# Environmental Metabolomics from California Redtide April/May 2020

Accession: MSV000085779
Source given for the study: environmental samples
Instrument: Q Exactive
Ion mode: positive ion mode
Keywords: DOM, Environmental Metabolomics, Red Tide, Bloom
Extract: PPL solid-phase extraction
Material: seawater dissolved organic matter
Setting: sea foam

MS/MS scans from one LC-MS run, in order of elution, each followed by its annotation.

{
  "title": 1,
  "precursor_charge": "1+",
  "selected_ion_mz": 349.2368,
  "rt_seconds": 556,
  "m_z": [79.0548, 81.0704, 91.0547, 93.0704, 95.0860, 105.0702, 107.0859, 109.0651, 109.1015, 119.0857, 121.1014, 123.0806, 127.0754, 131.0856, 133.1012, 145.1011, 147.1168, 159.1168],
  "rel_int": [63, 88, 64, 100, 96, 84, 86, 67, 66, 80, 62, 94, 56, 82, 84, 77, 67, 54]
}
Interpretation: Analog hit: Corticosterone | CC12CCC(=O)C=C1CCC1C2C(O)CC2(C)C(C(=O)CO)CCC12 | [M+H]+ | delta +2.0157 | +H2. Likely C21H32O4, observed as [M+H]+. The scaffold is a hypothesis.
Annotated peaks: 79.0548 = C6H7+; 81.0704 = C6H9+; 91.0547 = C7H7+; 93.0704 = C7H9+; 95.0860 = C7H11+; 105.0702 = C8H9+; 107.0859 = C8H11+; 109.0651 = C7H9O+; 109.1015 = C8H13+; 119.0857 = C9H11+; 159.1168 = C12H15+ (loss of C9H18O4)

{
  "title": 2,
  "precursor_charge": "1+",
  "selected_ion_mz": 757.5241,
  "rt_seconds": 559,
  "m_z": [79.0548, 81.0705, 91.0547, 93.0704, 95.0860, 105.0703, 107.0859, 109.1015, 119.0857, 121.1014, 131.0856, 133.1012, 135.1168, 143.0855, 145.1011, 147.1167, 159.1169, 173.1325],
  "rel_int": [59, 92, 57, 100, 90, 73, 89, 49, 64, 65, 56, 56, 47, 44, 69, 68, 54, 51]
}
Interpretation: Ion formula C45H73O9+; adduct and structure open. Another ion of the same compound would help confirm this.
Annotated peaks: 79.0548 = C6H7+; 81.0705 = C6H9+; 91.0547 = C7H7+; 93.0704 = C7H9+; 95.0860 = C7H11+; 105.0703 = C8H9+; 107.0859 = C8H11+; 109.1015 = C8H13+; 119.0857 = C9H11+; 135.1168 = C10H15+; 143.0855 = C11H11+; 159.1169 = C12H15+; 173.1325 = C13H17+

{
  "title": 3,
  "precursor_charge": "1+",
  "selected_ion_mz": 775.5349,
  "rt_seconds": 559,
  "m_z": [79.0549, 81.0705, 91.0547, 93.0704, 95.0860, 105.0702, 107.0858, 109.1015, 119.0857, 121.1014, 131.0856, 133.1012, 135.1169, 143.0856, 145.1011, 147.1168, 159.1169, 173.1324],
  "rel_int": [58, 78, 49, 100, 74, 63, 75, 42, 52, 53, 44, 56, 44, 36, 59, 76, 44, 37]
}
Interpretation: Ion formula C45H75O10+; adduct and structure open.
Annotated peaks: 79.0549 = C6H7+; 81.0705 = C6H9+; 91.0547 = C7H7+; 93.0704 = C7H9+; 95.0860 = C7H11+; 105.0702 = C8H9+; 107.0858 = C8H11+; 109.1015 = C8H13+; 119.0857 = C9H11+; 135.1169 = C10H15+; 143.0856 = C11H11+; 159.1169 = C12H15+; 173.1324 = C13H17+

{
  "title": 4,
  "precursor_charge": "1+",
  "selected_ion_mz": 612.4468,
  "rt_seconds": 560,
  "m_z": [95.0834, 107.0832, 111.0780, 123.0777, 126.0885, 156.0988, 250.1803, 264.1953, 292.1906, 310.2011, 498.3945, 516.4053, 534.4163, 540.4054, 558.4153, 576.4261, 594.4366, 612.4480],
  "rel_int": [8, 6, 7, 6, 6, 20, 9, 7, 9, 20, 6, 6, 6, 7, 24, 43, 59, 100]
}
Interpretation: Ion formula C34H62NO8+; adduct and structure open.
Annotated peaks: 250.1803 = C15H24NO2+; 264.1953 = C16H26NO2+; 292.1906 = C17H26NO3+; 310.2011 = C17H28NO4+; 498.3945 = C32H52NO3+ (loss of C2H10O5); 516.4053 = C32H54NO4+ (loss of C2H8O4); 534.4163 = C32H56NO5+ (loss of C2H6O3); 540.4054 = C34H54NO4+ (loss of H8O4); 558.4153 = C34H56NO5+ (loss of 3 H2O); 576.4261 = C34H58NO6+ (loss of 2 H2O); 594.4366 = C34H60NO7+ (loss of H2O); 612.4480 = precursor

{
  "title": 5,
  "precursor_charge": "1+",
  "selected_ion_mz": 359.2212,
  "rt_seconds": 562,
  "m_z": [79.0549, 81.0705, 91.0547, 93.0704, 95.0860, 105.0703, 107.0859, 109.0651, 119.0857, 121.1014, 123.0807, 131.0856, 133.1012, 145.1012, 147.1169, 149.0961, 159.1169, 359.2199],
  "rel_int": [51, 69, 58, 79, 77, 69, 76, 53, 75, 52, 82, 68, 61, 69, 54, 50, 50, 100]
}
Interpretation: C22H30O4, [M+H]+: Canrenoic acid or an isomer (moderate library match). CC12CCC(=O)C=C1C=CC1C2CCC2(C)C1CCC2(O)CCC(=O)O. Class: Steroids and steroid derivatives.
Annotated peaks: 79.0549 = C6H7+; 81.0705 = C6H9+; 91.0547 = C7H7+; 93.0704 = C7H9+; 95.0860 = C7H11+; 105.0703 = C8H9+; 107.0859 = C8H11+; 109.0651 = C7H9O+; 119.0857 = C9H11+; 149.0961 = C10H13O+; 159.1169 = C12H15+; 359.2199 = precursor

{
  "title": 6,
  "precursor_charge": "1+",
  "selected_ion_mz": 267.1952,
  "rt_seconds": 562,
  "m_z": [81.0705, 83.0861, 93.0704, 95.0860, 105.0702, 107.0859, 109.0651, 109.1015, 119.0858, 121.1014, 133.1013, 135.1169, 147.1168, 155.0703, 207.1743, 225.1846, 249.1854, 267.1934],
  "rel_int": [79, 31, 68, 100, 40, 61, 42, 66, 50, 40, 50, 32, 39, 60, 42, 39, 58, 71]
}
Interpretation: Not annotated.

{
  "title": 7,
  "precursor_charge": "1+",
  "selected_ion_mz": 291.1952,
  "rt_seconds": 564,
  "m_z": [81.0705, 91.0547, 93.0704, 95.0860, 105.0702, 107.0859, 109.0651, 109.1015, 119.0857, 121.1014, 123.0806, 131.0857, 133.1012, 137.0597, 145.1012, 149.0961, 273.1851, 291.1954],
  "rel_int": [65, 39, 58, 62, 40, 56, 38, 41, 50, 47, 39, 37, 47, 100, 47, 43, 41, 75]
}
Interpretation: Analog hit: FA 18:4+1O | CCC=CCC1C(=O)C=CC1CCCCCCCC(=O)O | [M+H-H2O]+ | delta +15.9949 | +O. That gives C18H27O3+. Most simply an extra oxygen (hydroxylated or oxidized form), position undetermined. The link is tentative.
Annotated peaks: 81.0705 = C6H9+; 91.0547 = C7H7+; 93.0704 = C7H9+ (loss of C11H18O3); 95.0860 = C7H11+ (loss of C11H16O3); 105.0702 = C8H9+ (loss of C10H18O3); 107.0859 = C8H11+ (loss of C10H16O3); 109.0651 = C7H9O+ (loss of C11H18O2); 109.1015 = C8H13+ (loss of C10H14O3); 119.0857 = C9H11+ (loss of C9H16O3); 137.0597 = C8H9O2+ (loss of C10H18O); 149.0961 = C10H13O+ (loss of C8H14O2); 273.1851 = C18H25O2+ (loss of H2O); 291.1954 = precursor

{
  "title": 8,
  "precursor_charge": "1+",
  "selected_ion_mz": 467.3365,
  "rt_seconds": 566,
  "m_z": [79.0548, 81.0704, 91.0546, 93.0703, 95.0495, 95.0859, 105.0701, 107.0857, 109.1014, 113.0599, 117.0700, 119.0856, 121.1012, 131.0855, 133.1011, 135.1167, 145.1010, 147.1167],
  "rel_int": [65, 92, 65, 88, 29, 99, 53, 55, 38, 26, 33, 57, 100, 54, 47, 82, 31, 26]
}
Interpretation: Ion formula C27H47O6+; adduct and structure open. Another ion of the same compound would help confirm this.
Annotated peaks: 79.0548 = C6H7+; 81.0704 = C6H9+; 91.0546 = C7H7+; 93.0703 = C7H9+; 95.0495 = C6H7O+; 95.0859 = C7H11+; 105.0701 = C8H9+; 107.0857 = C8H11+; 109.1014 = C8H13+; 113.0599 = C6H9O2+; 117.0700 = C9H9+; 119.0856 = C9H11+; 135.1167 = C10H15+

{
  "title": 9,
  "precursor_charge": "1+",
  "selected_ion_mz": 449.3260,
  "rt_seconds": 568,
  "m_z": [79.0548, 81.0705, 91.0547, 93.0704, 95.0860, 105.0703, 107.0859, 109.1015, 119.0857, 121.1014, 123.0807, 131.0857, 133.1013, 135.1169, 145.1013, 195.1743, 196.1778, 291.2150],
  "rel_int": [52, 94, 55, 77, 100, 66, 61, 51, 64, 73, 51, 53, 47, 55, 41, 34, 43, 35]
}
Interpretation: Ion formula C27H45O5+; adduct and structure open.
Annotated peaks: 79.0548 = C6H7+; 81.0705 = C6H9+; 91.0547 = C7H7+; 93.0704 = C7H9+; 95.0860 = C7H11+; 105.0703 = C8H9+; 107.0859 = C8H11+; 109.1015 = C8H13+; 119.0857 = C9H11+; 135.1169 = C10H15+; 195.1743 = C13H23O+

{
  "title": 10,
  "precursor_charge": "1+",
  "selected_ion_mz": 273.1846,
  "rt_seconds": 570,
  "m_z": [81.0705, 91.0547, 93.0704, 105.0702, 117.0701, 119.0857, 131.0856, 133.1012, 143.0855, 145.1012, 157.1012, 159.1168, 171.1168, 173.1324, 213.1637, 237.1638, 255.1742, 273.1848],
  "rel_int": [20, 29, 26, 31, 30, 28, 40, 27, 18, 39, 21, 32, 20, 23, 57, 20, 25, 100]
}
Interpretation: Ion formula C18H25O2+; adduct and structure open.
Annotated peaks: 81.0705 = C6H9+ (loss of C12H16O2); 91.0547 = C7H7+ (loss of C11H18O2); 93.0704 = C7H9+ (loss of C11H16O2); 105.0702 = C8H9+ (loss of C10H16O2); 117.0701 = C9H9+ (loss of C9H16O2); 119.0857 = C9H11+ (loss of C9H14O2); 143.0855 = C11H11+ (loss of C7H14O2); 157.1012 = C12H13+ (loss of C6H12O2); 159.1168 = C12H15+ (loss of C6H10O2); 171.1168 = C13H15+ (loss of C5H10O2); 173.1324 = C13H17+ (loss of C5H8O2); 213.1637 = C16H21+ (loss of C2H4O2); 237.1638 = C18H21+ (loss of 2 H2O); 255.1742 = C18H23O+ (loss of H2O); 273.1848 = precursor

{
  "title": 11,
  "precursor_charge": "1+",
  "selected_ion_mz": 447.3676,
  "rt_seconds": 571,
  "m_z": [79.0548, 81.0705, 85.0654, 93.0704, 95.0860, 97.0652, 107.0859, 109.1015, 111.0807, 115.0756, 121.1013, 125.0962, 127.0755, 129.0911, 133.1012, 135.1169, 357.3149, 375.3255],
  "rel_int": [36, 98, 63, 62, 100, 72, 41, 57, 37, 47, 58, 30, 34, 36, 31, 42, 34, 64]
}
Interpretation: Likely formula C25H50O6 ([M+H]+, ion C25H51O6+).
Annotated peaks: 79.0548 = C6H7+; 81.0705 = C6H9+; 85.0654 = C5H9O+; 93.0704 = C7H9+; 95.0860 = C7H11+; 97.0652 = C6H9O+; 107.0859 = C8H11+; 109.1015 = C8H13+; 111.0807 = C7H11O+; 115.0756 = C6H11O2+; 125.0962 = C8H13O+; 127.0755 = C7H11O2+; 129.0911 = C7H13O2+; 135.1169 = C10H15+; 357.3149 = C25H41O+ (loss of H10O5); 375.3255 = C25H43O2+ (loss of H8O4)

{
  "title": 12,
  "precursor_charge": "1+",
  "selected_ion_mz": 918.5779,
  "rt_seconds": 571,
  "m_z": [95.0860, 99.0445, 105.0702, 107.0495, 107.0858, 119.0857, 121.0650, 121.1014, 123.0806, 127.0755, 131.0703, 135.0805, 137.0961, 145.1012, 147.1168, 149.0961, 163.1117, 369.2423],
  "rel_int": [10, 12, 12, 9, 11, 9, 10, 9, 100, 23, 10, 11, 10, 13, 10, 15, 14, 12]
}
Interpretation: Likely formula C47H80O16 ([M+NH4]+, ion C47H84NO16+).
Annotated peaks: 95.0860 = C7H11+; 99.0445 = C5H7O2+; 105.0702 = C8H9+; 107.0495 = C7H7O+; 107.0858 = C8H11+; 119.0857 = C9H11+; 121.0650 = C8H9O+; 127.0755 = C7H11O2+; 131.0703 = C6H11O3+; 135.0805 = C9H11O+; 137.0961 = C9H13O+; 149.0961 = C10H13O+; 163.1117 = C11H15O+; 369.2423 = C24H33O3+

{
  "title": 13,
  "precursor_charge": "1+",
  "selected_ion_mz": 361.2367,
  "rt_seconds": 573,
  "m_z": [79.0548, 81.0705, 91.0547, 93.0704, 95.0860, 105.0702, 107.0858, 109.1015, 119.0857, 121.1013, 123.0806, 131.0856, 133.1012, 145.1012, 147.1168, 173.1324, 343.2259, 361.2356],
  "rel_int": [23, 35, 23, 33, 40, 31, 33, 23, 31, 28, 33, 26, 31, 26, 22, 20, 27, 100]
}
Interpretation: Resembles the [M+H]+ spectrum of terpestacin (CC1=CCC2(C)C(=O)C(=O)C(=C(C)CO)C2CCC(C)C(O)CCC(C)=CCC1, m/z 403.2843); the precursor differs by -C3H6. So [M+H]+ of C22H32O4. The link is tentative.
Annotated peaks: 79.0548 = C6H7+; 81.0705 = C6H9+; 91.0547 = C7H7+; 93.0704 = C7H9+; 95.0860 = C7H11+; 105.0702 = C8H9+; 107.0858 = C8H11+; 109.1015 = C8H13+; 119.0857 = C9H11+; 173.1324 = C13H17+ (loss of C9H16O4); 343.2259 = C22H31O3+ (loss of H2O); 361.2356 = precursor

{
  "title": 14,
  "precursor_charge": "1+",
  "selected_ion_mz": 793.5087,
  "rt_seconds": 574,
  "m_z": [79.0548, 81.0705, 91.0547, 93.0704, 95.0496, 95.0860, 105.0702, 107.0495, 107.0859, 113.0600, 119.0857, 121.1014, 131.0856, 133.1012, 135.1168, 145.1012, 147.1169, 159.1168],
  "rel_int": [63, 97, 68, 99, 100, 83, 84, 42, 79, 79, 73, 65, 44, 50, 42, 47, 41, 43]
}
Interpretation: Ion formula C44H73O12+; adduct and structure open.
Annotated peaks: 79.0548 = C6H7+; 81.0705 = C6H9+; 91.0547 = C7H7+; 93.0704 = C7H9+; 95.0496 = C6H7O+; 95.0860 = C7H11+; 105.0702 = C8H9+; 107.0495 = C7H7O+; 107.0859 = C8H11+; 113.0600 = C6H9O2+; 119.0857 = C9H11+; 135.1168 = C10H15+; 159.1168 = C12H15+

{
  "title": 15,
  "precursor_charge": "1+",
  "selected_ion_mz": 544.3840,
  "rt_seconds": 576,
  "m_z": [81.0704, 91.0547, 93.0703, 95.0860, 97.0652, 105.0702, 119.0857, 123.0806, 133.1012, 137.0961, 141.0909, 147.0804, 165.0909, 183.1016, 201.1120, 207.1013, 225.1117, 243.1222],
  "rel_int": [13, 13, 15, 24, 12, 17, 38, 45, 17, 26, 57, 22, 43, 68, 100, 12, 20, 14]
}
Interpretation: Likely formula C29H50O8 ([M+NH4]+, ion C29H54NO8+).
Annotated peaks: 81.0704 = C6H9+; 91.0547 = C7H7+; 93.0703 = C7H9+; 95.0860 = C7H11+; 97.0652 = C6H9O+; 105.0702 = C8H9+; 119.0857 = C9H11+; 137.0961 = C9H13O+; 141.0909 = C8H13O2+; 147.0804 = C10H11O+; 165.0909 = C10H13O2+; 183.1016 = C10H15O3+; 201.1120 = C10H17O4+; 207.1013 = C12H15O3+; 225.1117 = C12H17O4+; 243.1222 = C12H19O5+

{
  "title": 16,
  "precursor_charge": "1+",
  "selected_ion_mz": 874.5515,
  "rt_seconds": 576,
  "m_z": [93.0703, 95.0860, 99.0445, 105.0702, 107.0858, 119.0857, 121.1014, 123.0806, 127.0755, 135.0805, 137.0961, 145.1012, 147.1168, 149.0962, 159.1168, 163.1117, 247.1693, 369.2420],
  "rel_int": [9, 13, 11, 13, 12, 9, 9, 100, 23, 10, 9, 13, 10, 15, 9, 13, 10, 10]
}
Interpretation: Likely formula C45H76O15 ([M+NH4]+, ion C45H80NO15+).
Annotated peaks: 93.0703 = C7H9+; 95.0860 = C7H11+; 99.0445 = C5H7O2+; 105.0702 = C8H9+; 107.0858 = C8H11+; 119.0857 = C9H11+; 127.0755 = C7H11O2+; 135.0805 = C9H11O+; 137.0961 = C9H13O+; 149.0962 = C10H13O+; 159.1168 = C12H15+; 163.1117 = C11H15O+; 247.1693 = C16H23O2+; 369.2420 = C24H33O3+

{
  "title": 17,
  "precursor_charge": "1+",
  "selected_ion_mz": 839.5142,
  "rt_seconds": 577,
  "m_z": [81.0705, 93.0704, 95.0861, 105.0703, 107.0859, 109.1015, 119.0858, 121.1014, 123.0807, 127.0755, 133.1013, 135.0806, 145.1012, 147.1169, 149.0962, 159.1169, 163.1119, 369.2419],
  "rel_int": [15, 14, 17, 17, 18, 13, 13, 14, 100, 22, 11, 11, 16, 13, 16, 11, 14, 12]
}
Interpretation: Tentative composition C45H75O14+.
Annotated peaks: 81.0705 = C6H9+; 93.0704 = C7H9+; 95.0861 = C7H11+; 105.0703 = C8H9+; 107.0859 = C8H11+; 109.1015 = C8H13+; 119.0858 = C9H11+; 127.0755 = C7H11O2+; 135.0806 = C9H11O+; 149.0962 = C10H13O+; 159.1169 = C12H15+; 163.1119 = C11H15O+; 369.2419 = C24H33O3+

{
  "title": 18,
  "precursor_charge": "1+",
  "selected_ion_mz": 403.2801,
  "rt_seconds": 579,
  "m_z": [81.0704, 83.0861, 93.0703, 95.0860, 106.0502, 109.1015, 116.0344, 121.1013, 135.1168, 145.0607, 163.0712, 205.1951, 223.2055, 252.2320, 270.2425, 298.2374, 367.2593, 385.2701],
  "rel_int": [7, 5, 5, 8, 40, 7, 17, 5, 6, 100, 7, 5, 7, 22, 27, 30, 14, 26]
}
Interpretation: Likely formula C20H38N2O6 ([M+H]+, ion C20H39N2O6+).
Structure candidates for C20H38N2O6 [M+H]+, most likely first: CCCCCCCCCCCCC(O)CC(=O)NCC(=O)NC(CO)C(=O)O (in silico): 0.06; CC(C)CCCCCCCCCC(O)CC(=O)NCC(=O)NC(CO)C(=O)O (in silico): 0.05; something else: 0.89
Annotated peaks: 81.0704 = C6H9+; 83.0861 = C6H11+; 93.0703 = C7H9+; 95.0860 = C7H11+; 106.0502 = C3H8NO3+; 109.1015 = C8H13+; 116.0344 = C4H6NO3+; 135.1168 = C10H15+; 145.0607 = C5H9N2O3+; 163.0712 = C5H11N2O4+; 205.1951 = C15H25+ (loss of C5H14N2O6); 223.2055 = C15H27O+ (loss of C5H12N2O5); 252.2320 = C16H30NO+ (loss of C4H9NO5); 270.2425 = C16H32NO2+ (loss of C4H7NO4); 298.2374 = C17H32NO3+ (loss of C3H7NO3); 367.2593 = C20H35N2O4+ (loss of 2 H2O); 385.2701 = C20H37N2O5+ (loss of H2O)

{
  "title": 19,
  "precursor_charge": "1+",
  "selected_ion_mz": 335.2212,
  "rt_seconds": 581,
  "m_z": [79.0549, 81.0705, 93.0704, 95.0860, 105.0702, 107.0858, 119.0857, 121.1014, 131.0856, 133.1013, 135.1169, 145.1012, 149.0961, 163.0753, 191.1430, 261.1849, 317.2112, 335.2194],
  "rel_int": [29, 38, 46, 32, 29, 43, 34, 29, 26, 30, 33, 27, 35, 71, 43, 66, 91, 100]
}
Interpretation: Unknown.

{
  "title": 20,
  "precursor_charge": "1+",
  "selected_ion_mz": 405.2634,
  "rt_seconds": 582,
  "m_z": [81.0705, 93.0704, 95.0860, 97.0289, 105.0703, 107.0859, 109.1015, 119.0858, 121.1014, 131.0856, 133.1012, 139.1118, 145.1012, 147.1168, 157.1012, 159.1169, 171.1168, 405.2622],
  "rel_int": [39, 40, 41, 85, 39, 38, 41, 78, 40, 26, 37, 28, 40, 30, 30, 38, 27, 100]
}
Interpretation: Likely formula C24H36O5 ([M+H]+, ion C24H37O5+).
Annotated peaks: 81.0705 = C6H9+; 93.0704 = C7H9+; 95.0860 = C7H11+; 97.0289 = C5H5O2+; 105.0703 = C8H9+; 107.0859 = C8H11+; 109.1015 = C8H13+; 119.0858 = C9H11+; 139.1118 = C9H15O+; 157.1012 = C12H13+; 159.1169 = C12H15+; 171.1168 = C13H15+; 405.2622 = precursor

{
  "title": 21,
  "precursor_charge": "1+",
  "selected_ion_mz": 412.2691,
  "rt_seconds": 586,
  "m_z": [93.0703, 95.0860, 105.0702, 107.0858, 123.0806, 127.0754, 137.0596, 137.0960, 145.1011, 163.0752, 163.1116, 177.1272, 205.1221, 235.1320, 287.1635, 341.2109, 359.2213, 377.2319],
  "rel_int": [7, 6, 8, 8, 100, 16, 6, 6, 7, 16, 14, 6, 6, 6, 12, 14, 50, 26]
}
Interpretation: Likely formula C22H34O6 ([M+NH4]+, ion C22H38NO6+).
Annotated peaks: 93.0703 = C7H9+; 95.0860 = C7H11+; 105.0702 = C8H9+; 107.0858 = C8H11+; 127.0754 = C7H11O2+; 137.0596 = C8H9O2+; 137.0960 = C9H13O+; 163.0752 = C10H11O2+; 163.1116 = C11H15O+; 177.1272 = C12H17O+; 205.1221 = C13H17O2+; 341.2109 = C22H29O3+ (loss of H9NO3); 359.2213 = C22H31O4+ (loss of 2 H2O + NH3); 377.2319 = C22H33O5+ (loss of H2O + NH3)

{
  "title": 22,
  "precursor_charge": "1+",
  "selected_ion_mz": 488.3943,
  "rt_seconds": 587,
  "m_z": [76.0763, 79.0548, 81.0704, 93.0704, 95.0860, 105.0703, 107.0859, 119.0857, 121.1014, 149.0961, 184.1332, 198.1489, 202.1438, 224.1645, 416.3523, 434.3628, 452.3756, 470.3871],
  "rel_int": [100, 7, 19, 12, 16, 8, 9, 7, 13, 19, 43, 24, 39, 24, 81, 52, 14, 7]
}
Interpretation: Likely formula C27H53NO6 ([M+H]+, ion C27H54NO6+).
Annotated peaks: 76.0763 = C3H10NO+; 79.0548 = C6H7+; 81.0704 = C6H9+; 93.0704 = C7H9+; 95.0860 = C7H11+; 105.0703 = C8H9+; 107.0859 = C8H11+; 119.0857 = C9H11+; 149.0961 = C10H13O+; 184.1332 = C10H18NO2+; 198.1489 = C11H20NO2+; 202.1438 = C10H20NO3+; 224.1645 = C13H22NO2+; 416.3523 = C27H46NO2+ (loss of H8O4); 434.3628 = C27H48NO3+ (loss of 3 H2O)

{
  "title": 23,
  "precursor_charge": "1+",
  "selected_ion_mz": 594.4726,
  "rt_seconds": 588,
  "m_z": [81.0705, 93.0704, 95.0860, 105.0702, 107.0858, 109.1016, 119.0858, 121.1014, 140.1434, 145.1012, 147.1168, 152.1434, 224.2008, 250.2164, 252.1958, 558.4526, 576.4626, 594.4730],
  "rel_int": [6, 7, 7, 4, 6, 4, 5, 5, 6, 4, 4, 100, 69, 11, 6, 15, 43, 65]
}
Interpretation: Ion formula C35H64NO6+; adduct and structure open.
Annotated peaks: 81.0705 = C6H9+; 93.0704 = C7H9+; 95.0860 = C7H11+; 105.0702 = C8H9+; 107.0858 = C8H11+; 109.1016 = C8H13+; 119.0858 = C9H11+; 140.1434 = C9H18N+; 152.1434 = C10H18N+; 224.2008 = C14H26NO+; 250.2164 = C16H28NO+; 252.1958 = C15H26NO2+; 558.4526 = C35H60NO4+ (loss of 2 H2O); 576.4626 = C35H62NO5+ (loss of H2O); 594.4730 = precursor

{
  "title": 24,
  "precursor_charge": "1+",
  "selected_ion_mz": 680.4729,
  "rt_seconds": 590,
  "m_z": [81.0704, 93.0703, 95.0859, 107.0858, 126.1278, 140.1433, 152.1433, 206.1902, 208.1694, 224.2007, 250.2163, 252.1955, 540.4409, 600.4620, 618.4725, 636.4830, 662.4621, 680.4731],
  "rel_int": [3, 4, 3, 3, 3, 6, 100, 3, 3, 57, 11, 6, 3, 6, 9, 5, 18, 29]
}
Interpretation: Tentative composition C38H66NO9+.
Annotated peaks: 140.1433 = C9H18N+; 152.1433 = C10H18N+; 224.2007 = C14H26NO+; 250.2163 = C16H28NO+; 252.1955 = C15H26NO2+; 600.4620 = C37H62NO5+ (loss of CH4O4); 618.4725 = C37H64NO6+ (loss of CH2O3); 636.4830 = C37H66NO7+ (loss of CO2); 662.4621 = C38H64NO8+ (loss of H2O); 680.4731 = precursor

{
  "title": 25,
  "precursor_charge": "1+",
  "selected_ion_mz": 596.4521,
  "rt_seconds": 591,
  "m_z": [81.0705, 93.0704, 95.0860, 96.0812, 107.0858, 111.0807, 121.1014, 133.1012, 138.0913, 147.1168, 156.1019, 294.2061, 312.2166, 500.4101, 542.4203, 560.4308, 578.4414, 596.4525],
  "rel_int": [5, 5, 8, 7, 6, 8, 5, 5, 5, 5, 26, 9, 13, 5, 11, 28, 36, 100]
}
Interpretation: Ion formula C34H62NO7+; adduct and structure open.
Annotated peaks: 81.0705 = C6H9+; 93.0704 = C7H9+; 95.0860 = C7H11+; 96.0812 = C6H10N+; 107.0858 = C8H11+; 111.0807 = C7H11O+; 138.0913 = C8H12NO+; 156.1019 = C8H14NO2+; 294.2061 = C17H28NO3+; 312.2166 = C17H30NO4+; 500.4101 = C32H54NO3+ (loss of C2H8O4); 542.4203 = C34H56NO4+ (loss of 3 H2O); 560.4308 = C34H58NO5+ (loss of 2 H2O); 578.4414 = C34H60NO6+ (loss of H2O); 596.4525 = precursor

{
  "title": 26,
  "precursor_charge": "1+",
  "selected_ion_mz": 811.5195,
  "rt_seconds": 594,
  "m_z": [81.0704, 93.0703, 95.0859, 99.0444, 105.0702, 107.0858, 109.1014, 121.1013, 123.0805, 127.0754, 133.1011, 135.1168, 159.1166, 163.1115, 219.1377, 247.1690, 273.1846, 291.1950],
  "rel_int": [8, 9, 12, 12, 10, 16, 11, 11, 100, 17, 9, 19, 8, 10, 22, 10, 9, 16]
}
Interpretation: Ion formula C44H75O13+; adduct and structure open. Another ion of the same compound would help confirm this.
Annotated peaks: 81.0704 = C6H9+; 93.0703 = C7H9+; 95.0859 = C7H11+; 99.0444 = C5H7O2+; 105.0702 = C8H9+; 107.0858 = C8H11+; 109.1014 = C8H13+; 127.0754 = C7H11O2+; 135.1168 = C10H15+; 159.1166 = C12H15+; 163.1115 = C11H15O+; 219.1377 = C14H19O2+; 247.1690 = C16H23O2+; 273.1846 = C18H25O2+; 291.1950 = C18H27O3+

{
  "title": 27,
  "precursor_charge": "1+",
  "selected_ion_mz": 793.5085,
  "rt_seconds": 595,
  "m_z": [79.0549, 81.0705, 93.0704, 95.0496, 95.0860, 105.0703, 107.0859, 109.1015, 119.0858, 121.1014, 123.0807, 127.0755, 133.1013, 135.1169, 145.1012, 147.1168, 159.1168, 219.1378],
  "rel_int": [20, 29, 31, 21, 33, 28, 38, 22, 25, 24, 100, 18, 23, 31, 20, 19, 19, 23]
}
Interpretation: Ion formula C44H73O12+; adduct and structure open.
Annotated peaks: 79.0549 = C6H7+; 81.0705 = C6H9+; 93.0704 = C7H9+; 95.0496 = C6H7O+; 95.0860 = C7H11+; 105.0703 = C8H9+; 107.0859 = C8H11+; 109.1015 = C8H13+; 119.0858 = C9H11+; 127.0755 = C7H11O2+; 135.1169 = C10H15+; 159.1168 = C12H15+; 219.1378 = C14H19O2+

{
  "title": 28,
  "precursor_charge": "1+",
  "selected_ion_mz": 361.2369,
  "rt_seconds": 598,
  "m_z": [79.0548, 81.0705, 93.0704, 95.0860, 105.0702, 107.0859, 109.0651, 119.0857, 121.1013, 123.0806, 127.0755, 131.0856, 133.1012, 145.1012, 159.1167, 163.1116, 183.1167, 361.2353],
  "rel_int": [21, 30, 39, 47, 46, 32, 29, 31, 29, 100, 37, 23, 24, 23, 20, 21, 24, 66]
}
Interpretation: No confident match or formula.

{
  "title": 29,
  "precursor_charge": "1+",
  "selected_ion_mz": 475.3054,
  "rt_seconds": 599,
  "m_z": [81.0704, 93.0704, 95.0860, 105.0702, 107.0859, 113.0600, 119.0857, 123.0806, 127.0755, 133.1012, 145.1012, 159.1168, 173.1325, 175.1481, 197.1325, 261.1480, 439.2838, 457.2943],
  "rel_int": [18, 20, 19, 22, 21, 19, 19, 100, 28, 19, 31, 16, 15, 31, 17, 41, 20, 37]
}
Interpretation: Likely formula C28H42O6 ([M+H]+, ion C28H43O6+).
Structure candidates for C28H42O6 [M+H]+, most likely first: Ambruticin, CCC1OC(C(C)=CC(C)C=CC2C(C)C2C=CC2OC(CC(=O)O)CC(O)C2O)CC=C1C: 0.24; something else: 0.76
Annotated peaks: 81.0704 = C6H9+; 93.0704 = C7H9+; 95.0860 = C7H11+; 105.0702 = C8H9+; 107.0859 = C8H11+; 113.0600 = C6H9O2+; 119.0857 = C9H11+; 127.0755 = C7H11O2+; 159.1168 = C12H15+; 173.1325 = C13H17+; 175.1481 = C13H19+; 197.1325 = C15H17+; 261.1480 = C16H21O3+; 439.2838 = C28H39O4+ (loss of 2 H2O); 457.2943 = C28H41O5+ (loss of H2O)
